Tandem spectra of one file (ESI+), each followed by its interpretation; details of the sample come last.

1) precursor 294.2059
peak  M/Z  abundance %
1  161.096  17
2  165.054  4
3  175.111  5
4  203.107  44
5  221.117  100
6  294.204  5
Composition C17H28NO3+; not identified further. Class: Benzene and substituted derivatives. Estimated probability 1.00. RT = 303 s.
Fragment ions: 161.096: C11H13O+ (loss of C6H15NO2); 175.111: C12H15O+ (loss of C5H13NO2); 221.117: C13H17O3+ (loss of C4H11N); 294.204: C17H28NO3+ (precursor)

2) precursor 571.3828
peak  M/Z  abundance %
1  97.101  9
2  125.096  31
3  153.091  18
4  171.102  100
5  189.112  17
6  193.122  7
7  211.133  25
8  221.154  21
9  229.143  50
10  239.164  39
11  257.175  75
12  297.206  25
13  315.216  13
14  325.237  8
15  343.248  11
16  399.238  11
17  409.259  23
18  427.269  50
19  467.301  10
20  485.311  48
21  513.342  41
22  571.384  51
Tentative composition C31H55O9+. Estimated probability 0.53. RT = 310 s.
Fragment ions: 97.101: C7H13+; 125.096: C8H13O+; 153.091: C9H13O2+; 171.102: C9H15O3+; 189.112: C9H17O4+; 193.122: C12H17O2+; 211.133: C12H19O3+; 221.154: C14H21O2+; 229.143: C12H21O4+; 239.164: C14H23O3+; 257.175: C14H25O4+; 297.206: C17H29O4+; 315.216: C17H31O5+; 325.237: C19H33O4+; 343.248: C19H35O5+; 399.238: C21H35O7+ (loss of C10H20O2); 409.259: C23H37O6+ (loss of C8H18O3); 427.269: C23H39O7+ (loss of C8H16O2); 467.301: C26H43O7+ (loss of C5H12O2); 485.311: C26H45O8+ (loss of C5H10O); 513.342: C28H49O8+ (loss of C3H6O); 571.384: C31H55O9+ (precursor)

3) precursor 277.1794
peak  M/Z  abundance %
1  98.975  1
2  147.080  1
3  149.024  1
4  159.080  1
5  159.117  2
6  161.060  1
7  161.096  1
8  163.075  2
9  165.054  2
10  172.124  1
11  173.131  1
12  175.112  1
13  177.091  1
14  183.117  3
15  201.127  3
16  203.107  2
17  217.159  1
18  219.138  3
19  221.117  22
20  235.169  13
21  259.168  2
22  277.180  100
Composition C17H25O3+; not identified further. Estimated probability 0.98. RT = 315 s.
Fragment ions: 149.024: C8H5O3+ (loss of C9H20); 159.080: C11H11O+ (loss of C6H14O2); 159.117: C12H15+ (loss of C5H10O3); 161.096: C11H13O+ (loss of C6H12O2); 163.075: C10H11O2+ (loss of C7H14O); 165.054: C9H9O3+ (loss of C8H16); 173.131: C13H17+ (loss of C4H8O3); 177.091: C11H13O2+ (loss of C6H12O); 183.117: C14H15+ (loss of C3H10O3); 201.127: C14H17O+ (loss of C3H8O2); 203.107: C13H15O2+ (loss of C4H10O); 217.159: C15H21O+ (loss of C2H4O2); 219.138: C14H19O2+ (loss of C3H6O); 221.117: C13H17O3+ (loss of C4H8); 235.169: C15H23O2+ (loss of C2H2O); 259.168: C17H23O2+ (loss of H2O); 277.180: C17H25O3+ (precursor)

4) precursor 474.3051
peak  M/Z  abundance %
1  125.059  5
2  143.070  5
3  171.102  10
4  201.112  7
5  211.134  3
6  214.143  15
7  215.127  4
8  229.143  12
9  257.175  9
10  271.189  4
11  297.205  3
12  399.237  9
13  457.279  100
Ion C24H44NO8+; neutral C24H40O8, RDBE 5; structure open. RT = 329 s.
Fragment ions: 125.059: C7H9O2+; 143.070: C7H11O3+; 171.102: C9H15O3+; 201.112: C10H17O4+; 214.143: C11H20NO3+; 229.143: C12H21O4+; 257.175: C14H25O4+; 399.237: C21H35O7+ (loss of C3H9NO); 457.279: C24H41O8+ (loss of NH3)

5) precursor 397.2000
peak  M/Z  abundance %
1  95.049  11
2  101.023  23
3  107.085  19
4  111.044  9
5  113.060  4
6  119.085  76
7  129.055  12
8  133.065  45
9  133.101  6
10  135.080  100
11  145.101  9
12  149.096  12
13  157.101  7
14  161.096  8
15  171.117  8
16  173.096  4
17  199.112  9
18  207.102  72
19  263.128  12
Tentative composition C24H29O5+. Estimated probability 0.58. RT = 347 s.
Fragment ions: 95.049: C6H7O+; 101.023: C4H5O3+; 107.085: C8H11+; 111.044: C6H7O2+; 113.060: C6H9O2+; 119.085: C9H11+; 129.055: C6H9O3+; 133.065: C9H9O+; 133.101: C10H13+; 135.080: C9H11O+; 145.101: C11H13+; 149.096: C10H13O+; 157.101: C12H13+; 161.096: C11H13O+; 171.117: C13H15+; 199.112: C14H15O+ (loss of C10H14O4); 207.102: C12H15O3+ (loss of C12H14O2); 263.128: C15H19O4+ (loss of C9H10O)

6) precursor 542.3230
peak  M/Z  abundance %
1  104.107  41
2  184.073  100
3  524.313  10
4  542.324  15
Fragments are those of a lysophosphatidylcholine. Mass fits LPC 20:5, C28H48NO7P, as [M+H]+. RT = 348 s.
Fragment ions: 104.107: C5H14NO+; 184.073: C5H15NO4P+; 524.313: C28H47NO6P+ (loss of H2O); 542.324: C28H49NO7P+ (precursor)

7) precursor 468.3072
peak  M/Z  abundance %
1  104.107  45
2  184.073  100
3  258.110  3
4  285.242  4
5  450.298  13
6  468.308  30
Lipid: LPC 14:0 (C22H46NO7P, [M+H]+). Branching and the place of the chain on the backbone are not determined. RT = 363 s.
Fragment ions: 104.107: C5H14NO+; 184.073: C5H15NO4P+; 285.242: C17H33O3+ (loss of C5H14NO4P); 450.298: C22H45NO6P+ (loss of H2O); 468.308: C22H47NO7P+ (precursor)

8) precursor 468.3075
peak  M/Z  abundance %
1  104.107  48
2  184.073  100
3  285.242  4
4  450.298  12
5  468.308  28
lysophosphatidylcholine; LPC 14:0; C22H46NO7P; [M+H]+. The spectrum gives chain length, not branching or attachment site. RT = 372 s.
Fragment ions: 104.107: C5H14NO+; 184.073: C5H15NO4P+; 285.242: C17H33O3+ (loss of C5H14NO4P); 450.298: C22H45NO6P+ (loss of H2O); 468.308: C22H47NO7P+ (precursor)

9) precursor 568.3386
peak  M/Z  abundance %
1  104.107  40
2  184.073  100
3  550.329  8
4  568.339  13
Lipid: LPC 22:6 (C30H50NO7P, [M+H]+). RT = 382 s.
Fragment ions: 104.107: C5H14NO+; 184.073: C5H15NO4P+; 550.329: C30H49NO6P+ (loss of H2O); 568.339: C30H51NO7P+ (precursor)

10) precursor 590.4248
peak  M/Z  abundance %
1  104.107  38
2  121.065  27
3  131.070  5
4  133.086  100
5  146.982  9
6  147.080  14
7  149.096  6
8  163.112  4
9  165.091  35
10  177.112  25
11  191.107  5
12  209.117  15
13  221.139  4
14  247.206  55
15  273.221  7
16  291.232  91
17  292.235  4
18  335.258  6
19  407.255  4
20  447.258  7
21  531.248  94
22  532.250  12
Composition C31H60NO9+; not identified further. Class: Phenol ethers. Estimated probability 0.98. RT = 386 s.
Fragment ions: 121.065: C8H9O+; 131.070: C6H11O3+; 147.080: C10H11O+; 149.096: C10H13O+; 163.112: C11H15O+; 165.091: C10H13O2+; 191.107: C12H15O2+; 209.117: C12H17O3+; 247.206: C17H27O+; 273.221: C19H29O+; 291.232: C19H31O2+; 447.258: C22H39O9+ (loss of C9H21N)

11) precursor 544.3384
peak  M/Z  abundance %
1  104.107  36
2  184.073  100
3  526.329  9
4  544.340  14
Fragments are those of a lysophosphatidylcholine. Mass fits LPC 20:4, C28H50NO7P, as [M+H]+. RT = 392 s.
Fragment ions: 104.107: C5H14NO+; 184.073: C5H15NO4P+; 526.329: C28H49NO6P+ (loss of H2O); 544.340: C28H51NO7P+ (precursor)

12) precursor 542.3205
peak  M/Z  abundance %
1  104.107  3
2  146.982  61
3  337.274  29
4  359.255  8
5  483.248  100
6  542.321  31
C26H50NNaO7P+; most likely C26H50NO7P as [M+Na]+. No structure assigned. Class: Glycerophospholipids. Estimated probability 0.96. RT = 395 s.
Fragment ions: 146.982: C2H5NaO4P+; 337.274: C21H37O3+; 359.255: C21H36NaO3+ (loss of C5H14NO4P); 483.248: C23H41NaO7P+ (loss of C3H9N); 542.321: C26H50NNaO7P+ (precursor)

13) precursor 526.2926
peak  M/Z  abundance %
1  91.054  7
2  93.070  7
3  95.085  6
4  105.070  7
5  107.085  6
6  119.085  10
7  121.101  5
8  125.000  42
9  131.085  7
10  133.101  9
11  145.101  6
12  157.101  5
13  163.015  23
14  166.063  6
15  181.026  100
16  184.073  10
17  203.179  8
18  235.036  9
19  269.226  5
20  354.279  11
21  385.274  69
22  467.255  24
Composition C27H45NO7P+; not identified further. Class: Glycerophospholipids. Estimated probability 1.00. RT = 399 s.
Fragment ions: 91.054: C7H7+; 93.070: C7H9+; 95.085: C7H11+; 105.070: C8H9+; 107.085: C8H11+; 119.085: C9H11+; 121.101: C9H13+; 125.000: C2H6O4P+; 131.085: C10H11+; 133.101: C10H13+; 145.101: C11H13+; 157.101: C12H13+; 163.015: C5H8O4P+; 166.063: C5H13NO3P+; 181.026: C5H10O5P+; 184.073: C5H15NO4P+; 203.179: C15H23+; 235.036: C8H12O6P+; 269.226: C20H29+; 354.279: C24H36NO+ (loss of C3H9O6P); 385.274: C25H37O3+ (loss of C2H8NO4P); 467.255: C25H40O6P+ (loss of C2H5NO)

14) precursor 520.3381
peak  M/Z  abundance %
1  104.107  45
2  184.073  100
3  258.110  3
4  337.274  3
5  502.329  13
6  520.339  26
LPC 18:2, C26H50NO7P, [M+H]+; lysophosphatidylcholine by its class-specific fragments. RT = 403 s.
Fragment ions: 104.107: C5H14NO+; 184.073: C5H15NO4P+; 502.329: C26H49NO6P+ (loss of H2O); 520.339: C26H51NO7P+ (precursor)

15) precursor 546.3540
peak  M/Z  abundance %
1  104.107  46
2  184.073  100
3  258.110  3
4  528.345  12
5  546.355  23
Lipid: LPC 20:3 (C28H52NO7P, [M+H]+). The chain is known only by its carbons and double bonds. RT = 427 s.
Fragment ions: 104.107: C5H14NO+; 184.073: C5H15NO4P+; 528.345: C28H51NO6P+ (loss of H2O); 546.355: C28H53NO7P+ (precursor)

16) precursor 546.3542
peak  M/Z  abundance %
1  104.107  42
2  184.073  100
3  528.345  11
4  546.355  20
Level 3: LPC 20:3 | C28H52NO7P | [M+H]+. RT = 437 s.
Fragment ions: 104.107: C5H14NO+; 184.073: C5H15NO4P+; 528.345: C28H51NO6P+ (loss of H2O); 546.355: C28H53NO7P+ (precursor)

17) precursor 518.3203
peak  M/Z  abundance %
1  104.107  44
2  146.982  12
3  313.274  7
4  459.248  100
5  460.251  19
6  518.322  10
Lipid LPC 16:0 (C24H50NO7P, [M+Na]+); chains and positions are not fixed. Estimated probability 0.96. RT = 439 s.
Fragment ions: 104.107: C5H14NO+; 146.982: C2H5NaO4P+; 313.274: C19H37O3+; 459.248: C21H41NaO7P+ (loss of C3H9N); 518.322: C24H50NNaO7P+ (precursor)

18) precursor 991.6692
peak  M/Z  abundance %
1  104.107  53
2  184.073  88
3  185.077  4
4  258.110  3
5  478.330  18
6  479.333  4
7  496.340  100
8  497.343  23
Composition C48H101N2O14P2+; not identified further. Class: Glycerophospholipids. Estimated probability 0.98. RT = 441 s.
Fragment ions: 104.107: C5H14NO+; 184.073: C5H15NO4P+

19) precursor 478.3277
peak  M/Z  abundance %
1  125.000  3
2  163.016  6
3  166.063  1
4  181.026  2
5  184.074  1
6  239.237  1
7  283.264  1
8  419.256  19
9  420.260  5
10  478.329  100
Composition C24H49NO6P+; not identified further. Class: Glycerophospholipids. Estimated probability 0.99. RT = 445 s.
Fragment ions: 125.000: C2H6O4P+; 163.016: C5H8O4P+; 166.063: C5H13NO3P+; 181.026: C5H10O5P+; 184.074: C5H15NO4P+; 419.256: C21H40O6P+ (loss of C3H9N); 478.329: C24H49NO6P+ (precursor)

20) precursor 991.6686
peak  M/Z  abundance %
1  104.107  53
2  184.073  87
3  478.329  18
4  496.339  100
Composition C48H101N2O14P2+; not identified further. Class: Glycerophospholipids. Estimated probability 0.99. RT = 453 s.
Fragment ions: 104.107: C5H14NO+; 184.073: C5H15NO4P+; 478.329: C24H49NO6P+; 496.339: C24H51NO7P+

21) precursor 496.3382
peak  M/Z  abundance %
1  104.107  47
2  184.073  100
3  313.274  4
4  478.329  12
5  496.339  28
[M+H]+ of LPC 16:0, C24H50NO7P (rule-based lipid annotation). RT = 455 s.
Fragment ions: 104.107: C5H14NO+; 184.073: C5H15NO4P+; 478.329: C24H49NO6P+ (loss of H2O); 496.339: C24H51NO7P+ (precursor)

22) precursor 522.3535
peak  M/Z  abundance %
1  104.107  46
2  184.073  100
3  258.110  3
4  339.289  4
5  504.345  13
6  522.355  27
[M+H]+ of LPC 18:1, C26H52NO7P (rule-based lipid annotation). RT = 460 s.
Fragment ions: 104.107: C5H14NO+; 184.073: C5H15NO4P+; 504.345: C26H51NO6P+ (loss of H2O); 522.355: C26H53NO7P+ (precursor)

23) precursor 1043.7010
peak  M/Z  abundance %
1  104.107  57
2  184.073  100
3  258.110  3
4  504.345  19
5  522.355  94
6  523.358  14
Composition C52H105N2O14P2+; not identified further. Class: Glycerophospholipids. Estimated probability 0.99. RT = 461 s.
Fragment ions: 104.107: C5H14NO+; 184.073: C5H15NO4P+

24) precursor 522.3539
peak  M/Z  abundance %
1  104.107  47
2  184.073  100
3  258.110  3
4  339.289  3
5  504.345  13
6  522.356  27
LPC 18:1, C26H52NO7P, [M+H]+; lysophosphatidylcholine by its class-specific fragments. RT = 471 s.
Fragment ions: 104.107: C5H14NO+; 184.073: C5H15NO4P+; 504.345: C26H51NO6P+ (loss of H2O); 522.356: C26H53NO7P+ (precursor)

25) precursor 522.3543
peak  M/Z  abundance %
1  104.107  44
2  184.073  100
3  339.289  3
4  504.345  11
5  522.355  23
[M+H]+ of LPC 18:1, C26H52NO7P (rule-based lipid annotation). The chain is known only by its carbons and double bonds. RT = 483 s.
Fragment ions: 104.107: C5H14NO+; 184.073: C5H15NO4P+; 504.345: C26H51NO6P+ (loss of H2O); 522.355: C26H53NO7P+ (precursor)

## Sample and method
Species: Homo sapiens
Sample: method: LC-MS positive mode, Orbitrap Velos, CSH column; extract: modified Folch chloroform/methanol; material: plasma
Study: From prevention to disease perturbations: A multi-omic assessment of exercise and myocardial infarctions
